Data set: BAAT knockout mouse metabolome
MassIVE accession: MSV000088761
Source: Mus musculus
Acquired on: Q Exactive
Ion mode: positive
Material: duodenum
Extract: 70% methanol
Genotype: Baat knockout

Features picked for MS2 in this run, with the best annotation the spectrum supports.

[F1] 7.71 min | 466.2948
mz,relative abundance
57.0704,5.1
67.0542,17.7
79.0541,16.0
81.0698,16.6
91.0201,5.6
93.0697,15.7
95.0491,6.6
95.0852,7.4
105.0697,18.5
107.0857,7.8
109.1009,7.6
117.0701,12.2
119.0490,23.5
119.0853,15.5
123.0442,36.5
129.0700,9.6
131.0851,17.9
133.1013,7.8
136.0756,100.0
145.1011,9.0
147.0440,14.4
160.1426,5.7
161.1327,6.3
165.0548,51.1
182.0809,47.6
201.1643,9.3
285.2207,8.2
Main product ions: 182.0809 C9H12NO3+, 165.0548 C9H9O3+, 136.0756 C8H10NO+. Level 3: C29H39NO4 | [M+H]+ | FA 20:5 amide of tyrosine or isomer.

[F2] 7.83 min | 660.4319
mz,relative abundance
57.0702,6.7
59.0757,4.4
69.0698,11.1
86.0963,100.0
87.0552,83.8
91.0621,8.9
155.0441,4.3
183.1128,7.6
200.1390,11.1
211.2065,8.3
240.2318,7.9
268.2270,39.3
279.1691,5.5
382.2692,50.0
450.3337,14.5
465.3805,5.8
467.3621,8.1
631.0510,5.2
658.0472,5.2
Main product ions: 382.2692 C20H36N3O4+, 87.0552 C3H7N2O+, 86.0963 C5H12N+. Likely formula C35H57N5O7 ([M+H]+, ion C35H58N5O7+).
Possible structures for C35H57N5O7 [M+H]+ (probability): CCCCCCCCCCCCCC(=O)NCC(=O)NC(CC(N)=O)C(=O)NC(C(=O)NC(Cc1ccccc1)C(=O)O)C(C)CC (in silico) (0.17); none of these (0.83)

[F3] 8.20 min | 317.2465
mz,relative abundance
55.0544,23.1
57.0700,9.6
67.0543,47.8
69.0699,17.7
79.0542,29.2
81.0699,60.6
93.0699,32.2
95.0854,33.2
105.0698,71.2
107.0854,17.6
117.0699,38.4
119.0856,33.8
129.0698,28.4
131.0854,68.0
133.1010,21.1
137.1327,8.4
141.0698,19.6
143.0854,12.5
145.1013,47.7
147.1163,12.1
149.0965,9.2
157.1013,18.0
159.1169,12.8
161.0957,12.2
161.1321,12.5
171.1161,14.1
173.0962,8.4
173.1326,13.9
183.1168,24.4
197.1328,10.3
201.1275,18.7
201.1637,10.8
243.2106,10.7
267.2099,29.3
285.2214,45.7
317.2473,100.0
Fragments: 131.0854 C10H11+, 105.0698 C8H9+, 81.0699 C6H9+. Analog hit: FA 20:4;O | [M+H-H2O]+ | delta +14.0157 | +CH2. Ion formula C21H33O2+. Reads as one more CH2 (methylated form or homolog). Treat the relationship as a lead only.

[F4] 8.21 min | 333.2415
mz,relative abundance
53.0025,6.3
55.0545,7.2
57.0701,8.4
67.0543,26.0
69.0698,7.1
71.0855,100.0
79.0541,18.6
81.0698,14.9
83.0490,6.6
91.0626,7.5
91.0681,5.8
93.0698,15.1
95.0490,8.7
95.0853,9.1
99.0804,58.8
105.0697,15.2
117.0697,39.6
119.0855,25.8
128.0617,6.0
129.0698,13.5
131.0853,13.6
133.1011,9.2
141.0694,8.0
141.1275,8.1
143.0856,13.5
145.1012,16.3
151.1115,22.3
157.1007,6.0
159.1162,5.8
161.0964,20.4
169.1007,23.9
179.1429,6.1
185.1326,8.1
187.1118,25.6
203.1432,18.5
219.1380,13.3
Assigned ions: 187.1118 C13H15O+, 119.0855 C9H11+, 117.0697 C9H9+, 99.0804 C6H11O+, 71.0855 C5H11+, 67.0543 C5H7+. Composition C21H33O3+; not identified further.

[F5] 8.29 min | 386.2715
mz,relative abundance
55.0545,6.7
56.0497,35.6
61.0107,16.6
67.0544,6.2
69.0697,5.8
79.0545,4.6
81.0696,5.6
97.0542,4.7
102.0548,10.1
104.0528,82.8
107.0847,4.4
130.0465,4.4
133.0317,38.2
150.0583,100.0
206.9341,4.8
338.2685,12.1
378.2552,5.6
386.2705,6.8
Peaks explained: 338.2685 C20H36NO3+, 150.0583 C5H12NO2S+, 133.0317 C5H9O2S+, 104.0528 C4H10NS+, 61.0107 C2H5S+, 56.0497 C3H6N+. Likely formula C21H39NO3S ([M+H]+, ion C21H40NO3S+).

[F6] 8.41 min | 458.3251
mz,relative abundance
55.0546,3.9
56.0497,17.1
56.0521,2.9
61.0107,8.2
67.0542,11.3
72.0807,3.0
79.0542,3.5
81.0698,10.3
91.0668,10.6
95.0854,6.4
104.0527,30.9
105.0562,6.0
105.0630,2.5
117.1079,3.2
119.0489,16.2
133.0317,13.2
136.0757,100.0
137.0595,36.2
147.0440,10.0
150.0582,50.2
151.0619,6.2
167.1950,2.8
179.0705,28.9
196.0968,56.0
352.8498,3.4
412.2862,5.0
Fragment formulas: 196.0968 C10H14NO3+, 179.0705 C10H11O3+, 137.0595 C8H9O2+, 136.0757 C8H10NO+. Likely formula C28H43NO4 ([M+H]+, ion C28H44NO4+).
Possible structures for C28H43NO4 [M+H]+ (probability): CCCCCC=CCC=CCCCCCCCC(=O)NC(Cc1ccc(O)cc1)C(=O)OC (in silico) (0.06); none of these (0.94)

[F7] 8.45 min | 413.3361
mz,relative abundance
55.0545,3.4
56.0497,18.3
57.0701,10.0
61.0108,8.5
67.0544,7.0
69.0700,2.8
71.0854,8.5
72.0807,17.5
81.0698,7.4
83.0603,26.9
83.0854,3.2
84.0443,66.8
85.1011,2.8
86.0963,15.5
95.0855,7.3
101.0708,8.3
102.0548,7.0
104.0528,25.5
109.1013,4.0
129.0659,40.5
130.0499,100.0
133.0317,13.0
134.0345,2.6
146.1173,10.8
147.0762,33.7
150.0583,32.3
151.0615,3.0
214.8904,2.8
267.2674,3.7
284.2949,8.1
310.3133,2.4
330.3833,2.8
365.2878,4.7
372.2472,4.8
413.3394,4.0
Peaks explained: 130.0499 C5H8NO3+, 129.0659 C5H9N2O2+, 84.0443 C4H6NO+. Composition C23H45N2O4+; not identified further. Class: Carboxylic acids and derivatives.

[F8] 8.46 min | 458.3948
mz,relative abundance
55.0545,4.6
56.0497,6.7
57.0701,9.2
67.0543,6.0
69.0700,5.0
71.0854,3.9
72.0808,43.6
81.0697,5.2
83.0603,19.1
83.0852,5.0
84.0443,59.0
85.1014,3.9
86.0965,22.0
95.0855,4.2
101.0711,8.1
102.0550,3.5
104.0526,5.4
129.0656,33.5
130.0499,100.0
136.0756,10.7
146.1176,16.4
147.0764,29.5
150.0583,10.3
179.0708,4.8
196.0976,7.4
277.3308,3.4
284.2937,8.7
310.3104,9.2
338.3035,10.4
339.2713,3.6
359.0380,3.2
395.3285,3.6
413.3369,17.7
Fragment formulas: 130.0499 C5H8NO3+, 129.0656 C5H9N2O2+, 84.0443 C4H6NO+, 72.0808 C4H10N+. Likely formula C25H48N2O4 ([M+NH4]+, ion C25H52N3O4+).
Possible structures for C25H48N2O4 [M+NH4]+ (probability): 5-amino-2-(icosanoylamino)-5-oxopentanoic acid, CCCCCCCCCCCCCCCCCCCC(=O)NC(CCC(N)=O)C(=O)O (in silico) (0.20); none of these (0.80)

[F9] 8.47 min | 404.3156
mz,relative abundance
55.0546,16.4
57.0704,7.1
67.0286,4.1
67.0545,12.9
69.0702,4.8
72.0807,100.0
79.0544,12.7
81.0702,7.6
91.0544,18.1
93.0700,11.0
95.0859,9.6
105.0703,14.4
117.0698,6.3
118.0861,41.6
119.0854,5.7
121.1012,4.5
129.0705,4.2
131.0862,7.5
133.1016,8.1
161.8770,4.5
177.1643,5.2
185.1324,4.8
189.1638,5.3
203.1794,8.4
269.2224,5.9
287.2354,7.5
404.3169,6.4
Assigned ions: 118.0861 C5H12NO2+, 91.0544 C7H7+, 72.0807 C4H10N+. Likely formula C25H41NO3 ([M+H]+, ion C25H42NO3+).

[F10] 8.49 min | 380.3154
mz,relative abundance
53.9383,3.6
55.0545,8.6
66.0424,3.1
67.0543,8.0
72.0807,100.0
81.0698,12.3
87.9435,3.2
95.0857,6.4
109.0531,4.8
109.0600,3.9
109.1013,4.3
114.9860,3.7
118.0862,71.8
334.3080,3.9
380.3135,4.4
Fragments: 118.0862 C5H12NO2+, 95.0857 C7H11+, 81.0698 C6H9+, 72.0807 C4H10N+, 67.0543 C5H7+, 55.0545 C4H7+. Likely formula C23H41NO3 ([M+H]+, ion C23H42NO3+). Class: Carboxylic acids and derivatives.

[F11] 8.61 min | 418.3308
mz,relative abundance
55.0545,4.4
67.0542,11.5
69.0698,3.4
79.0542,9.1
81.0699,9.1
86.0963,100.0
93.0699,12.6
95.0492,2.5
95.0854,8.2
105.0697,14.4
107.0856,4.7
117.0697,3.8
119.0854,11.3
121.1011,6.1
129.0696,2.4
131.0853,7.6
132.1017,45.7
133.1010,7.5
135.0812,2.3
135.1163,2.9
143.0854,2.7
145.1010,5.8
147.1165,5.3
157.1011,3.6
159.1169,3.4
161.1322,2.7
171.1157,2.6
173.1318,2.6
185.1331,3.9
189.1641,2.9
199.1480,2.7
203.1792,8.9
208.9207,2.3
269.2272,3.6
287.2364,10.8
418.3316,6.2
Main product ions: 132.1017 C6H14NO2+, 105.0697 C8H9+, 86.0963 C5H12N+. Likely formula C26H43NO3 ([M+H]+, ion C26H44NO3+).

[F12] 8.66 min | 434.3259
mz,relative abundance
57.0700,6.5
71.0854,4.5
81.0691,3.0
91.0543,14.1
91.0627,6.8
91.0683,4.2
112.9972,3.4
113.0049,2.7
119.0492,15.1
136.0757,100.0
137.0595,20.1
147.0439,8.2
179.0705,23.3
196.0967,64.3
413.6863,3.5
Peaks explained: 196.0967 C10H14NO3+, 179.0705 C10H11O3+, 137.0595 C8H9O2+, 136.0757 C8H10NO+, 119.0492 C8H7O+, 91.0543 C7H7+. Level 3: related to the [M+H]+ ion of Tyr-C16:0, CCCCCCCCCCCCCCCC(=O)NC(Cc1ccc(O)cc1)C(=O)O, with +CH2 (+14.0157 Da). So [M+H]+ of C26H43NO4. Likely change: one more CH2 (methylated form or homolog). The link is tentative.
